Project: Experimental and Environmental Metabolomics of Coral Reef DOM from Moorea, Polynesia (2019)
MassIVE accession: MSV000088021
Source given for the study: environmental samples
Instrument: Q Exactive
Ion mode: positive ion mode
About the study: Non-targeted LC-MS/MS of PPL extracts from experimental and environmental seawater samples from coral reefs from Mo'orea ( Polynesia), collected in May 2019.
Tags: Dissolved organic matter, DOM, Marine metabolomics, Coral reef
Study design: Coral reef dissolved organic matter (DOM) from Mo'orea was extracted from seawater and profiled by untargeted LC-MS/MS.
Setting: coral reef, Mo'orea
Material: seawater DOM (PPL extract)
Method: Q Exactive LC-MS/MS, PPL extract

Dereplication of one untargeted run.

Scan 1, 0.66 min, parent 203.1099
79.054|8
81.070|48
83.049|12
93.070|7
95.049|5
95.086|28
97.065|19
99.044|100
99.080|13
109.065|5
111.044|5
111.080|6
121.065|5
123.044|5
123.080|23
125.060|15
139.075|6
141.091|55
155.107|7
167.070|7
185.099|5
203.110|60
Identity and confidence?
The ion is C10H19O2S+.
Annotated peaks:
- m/z 203.110 C10H19O2S+ (precursor)
- m/z 185.099 C10H17OS+ loss of H2O
- m/z 155.107 C9H15O2+ loss of CH4S
- m/z 141.091 C8H13O2+ loss of C2H6S
- m/z 111.080 C7H11O+ loss of C3H8OS
- m/z 111.044 C6H7O2+ loss of C4H12S
- m/z 109.065 C7H9O+ loss of C3H10OS
- m/z 99.080 C6H11O+
- m/z 99.044 C5H7O2+
- m/z 97.065 C6H9O+
- m/z 95.086 C7H11+
- m/z 95.049 C6H7O+
- m/z 93.070 C7H9+
- m/z 83.049 C5H7O+
- m/z 81.070 C6H9+
- m/z 79.054 C6H7+

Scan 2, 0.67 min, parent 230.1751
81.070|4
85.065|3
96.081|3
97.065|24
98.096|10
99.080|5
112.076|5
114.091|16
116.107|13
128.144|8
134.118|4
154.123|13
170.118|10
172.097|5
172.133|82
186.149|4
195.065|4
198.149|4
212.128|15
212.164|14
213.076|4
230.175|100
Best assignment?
C12H24NO3+; most likely C12H23NO3 as [M+H]+. No structure assigned.
Annotated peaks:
- m/z 230.175 C12H24NO3+ (precursor)
- m/z 212.164 C12H22NO2+ loss of H2O
- m/z 198.149 C11H20NO2+ loss of CH4O
- m/z 186.149 C10H20NO2+ loss of C2H4O
- m/z 172.133 C9H18NO2+ loss of C3H6O
- m/z 172.097 C8H14NO3+ loss of C4H10
- m/z 170.118 C9H16NO2+ loss of C3H8O
- m/z 154.123 C9H16NO+ loss of C3H8O2
- m/z 134.118 C6H16NO2+ loss of C6H8O
- m/z 128.144 C8H18N+
- m/z 116.107 C6H14NO+
- m/z 114.091 C6H12NO+
- m/z 112.076 C6H10NO+
- m/z 99.080 C6H11O+
- m/z 98.096 C6H12N+
- m/z 97.065 C6H9O+
- m/z 96.081 C6H10N+
- m/z 85.065 C5H9O+
- m/z 81.070 C6H9+

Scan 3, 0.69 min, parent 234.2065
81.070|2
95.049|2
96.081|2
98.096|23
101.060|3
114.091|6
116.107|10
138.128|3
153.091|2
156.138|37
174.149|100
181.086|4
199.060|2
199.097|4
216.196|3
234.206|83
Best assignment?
The ion is C12H28NO3+. Class: Organooxygen compounds.
Annotated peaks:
- m/z 234.206 C12H28NO3+ (precursor)
- m/z 174.149 C9H20NO2+ loss of C3H8O
- m/z 156.138 C9H18NO+ loss of C3H10O2
- m/z 116.107 C6H14NO+
- m/z 114.091 C6H12NO+
- m/z 98.096 C6H12N+

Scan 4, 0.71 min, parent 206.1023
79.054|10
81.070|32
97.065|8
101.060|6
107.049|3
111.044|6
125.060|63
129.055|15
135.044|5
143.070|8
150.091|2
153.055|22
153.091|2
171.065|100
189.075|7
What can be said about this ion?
C8H16NO5+; most likely C8H12O5 as [M+NH4]+. No structure assigned.
Annotated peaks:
- m/z 189.075 C8H13O5+ loss of NH3
- m/z 171.065 C8H11O4+ loss of H2O + NH3
- m/z 153.055 C8H9O3+ loss of 2 H2O + NH3
- m/z 143.070 C7H11O3+ loss of CH5NO2
- m/z 135.044 C8H7O2+ loss of H9NO3
- m/z 129.055 C6H9O3+ loss of C2H7NO2
- m/z 111.044 C6H7O2+ loss of C2H9NO3
- m/z 101.060 C5H9O2+
- m/z 97.065 C6H9O+
- m/z 81.070 C6H9+
- m/z 79.054 C6H7+

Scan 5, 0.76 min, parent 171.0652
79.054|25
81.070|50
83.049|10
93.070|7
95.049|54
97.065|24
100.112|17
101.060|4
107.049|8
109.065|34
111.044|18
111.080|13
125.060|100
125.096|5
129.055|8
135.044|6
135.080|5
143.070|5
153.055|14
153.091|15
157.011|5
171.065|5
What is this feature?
The ion is C8H11O4+. Possibly an in-source product of 4.
Annotated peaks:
- m/z 171.065 C8H11O4+ (precursor)
- m/z 153.055 C8H9O3+ loss of H2O
- m/z 143.070 C7H11O3+ loss of CO
- m/z 135.044 C8H7O2+ loss of 2 H2O
- m/z 129.055 C6H9O3+ loss of C2H2O
- m/z 111.044 C6H7O2+ loss of C2H4O2
- m/z 109.065 C7H9O+ loss of CH2O3
- m/z 107.049 C7H7O+ loss of CH2O2 + H2O
- m/z 101.060 C5H9O2+ loss of C3H2O2
- m/z 97.065 C6H9O+ loss of C2H2O3
- m/z 95.049 C6H7O+ loss of C2H4O3
- m/z 93.070 C7H9+ loss of CH2O4
- m/z 83.049 C5H7O+ loss of C3H4O3
- m/z 81.070 C6H9+ loss of C2H2O4
- m/z 79.054 C6H7+ loss of C2H4O4

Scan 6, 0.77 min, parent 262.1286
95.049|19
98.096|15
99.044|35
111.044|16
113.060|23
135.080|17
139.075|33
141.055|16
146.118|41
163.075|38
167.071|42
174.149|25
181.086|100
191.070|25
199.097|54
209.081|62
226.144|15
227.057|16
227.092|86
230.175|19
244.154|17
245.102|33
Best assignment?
The ion is C11H20NO6+.
Annotated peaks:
- m/z 245.102 C11H17O6+ loss of NH3
- m/z 227.092 C11H15O5+ loss of H2O + NH3
- m/z 209.081 C11H13O4+ loss of 2 H2O + NH3
- m/z 199.097 C10H15O4+ loss of CH5NO2
- m/z 191.070 C11H11O3+ loss of H9NO3
- m/z 181.086 C10H13O3+ loss of CH7NO3
- m/z 174.149 C9H20NO2+ loss of C2O4
- m/z 167.071 C9H11O3+ loss of C2H9NO3
- m/z 163.075 C10H11O2+ loss of CH9NO4
- m/z 141.055 C7H9O3+
- m/z 113.060 C6H9O2+
- m/z 111.044 C6H7O2+
- m/z 99.044 C5H7O2+
- m/z 95.049 C6H7O+

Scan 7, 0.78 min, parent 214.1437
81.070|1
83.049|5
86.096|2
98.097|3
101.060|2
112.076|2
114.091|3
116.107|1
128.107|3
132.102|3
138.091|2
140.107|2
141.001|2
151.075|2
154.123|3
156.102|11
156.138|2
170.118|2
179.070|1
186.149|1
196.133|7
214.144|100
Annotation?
The ion is C11H20NO3+.
Annotated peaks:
- m/z 214.144 C11H20NO3+ (precursor)
- m/z 196.133 C11H18NO2+ loss of H2O
- m/z 186.149 C10H20NO2+ loss of CO
- m/z 170.118 C9H16NO2+ loss of C2H4O
- m/z 156.138 C9H18NO+ loss of C2H2O2
- m/z 156.102 C8H14NO2+ loss of C3H6O
- m/z 154.123 C9H16NO+ loss of C2H4O2
- m/z 151.075 C9H11O2+ loss of C2H9NO
- m/z 140.107 C8H14NO+ loss of C3H6O2
- m/z 138.091 C8H12NO+ loss of C3H8O2
- m/z 132.102 C6H14NO2+ loss of C5H6O
- m/z 128.107 C7H14NO+ loss of C4H6O2
- m/z 116.107 C6H14NO+ loss of C5H6O2
- m/z 114.091 C6H12NO+
- m/z 112.076 C6H10NO+
- m/z 101.060 C5H9O2+
- m/z 98.097 C6H12N+
- m/z 86.096 C5H12N+
- m/z 83.049 C5H7O+
- m/z 81.070 C6H9+

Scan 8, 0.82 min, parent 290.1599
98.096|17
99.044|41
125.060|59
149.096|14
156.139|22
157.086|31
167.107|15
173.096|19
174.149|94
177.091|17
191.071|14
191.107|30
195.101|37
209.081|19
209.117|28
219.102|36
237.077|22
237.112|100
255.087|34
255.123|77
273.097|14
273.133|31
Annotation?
The ion is C13H24NO6+.
Annotated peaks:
- m/z 273.133 C13H21O6+ loss of NH3
- m/z 255.123 C13H19O5+ loss of H2O + NH3
- m/z 237.112 C13H17O4+ loss of 2 H2O + NH3
- m/z 219.102 C13H15O3+ loss of H9NO3
- m/z 209.117 C12H17O3+ loss of CH7NO3
- m/z 209.081 C11H13O4+ loss of C2H11NO2
- m/z 195.101 C11H15O3+ loss of C2H9NO3
- m/z 191.107 C12H15O2+ loss of CH9NO4
- m/z 191.071 C11H11O3+ loss of C2H13NO3
- m/z 177.091 C11H13O2+
- m/z 174.149 C9H20NO2+
- m/z 173.096 C12H13O+
- m/z 157.086 C8H13O3+
- m/z 156.139 C9H18NO+
- m/z 99.044 C5H7O2+
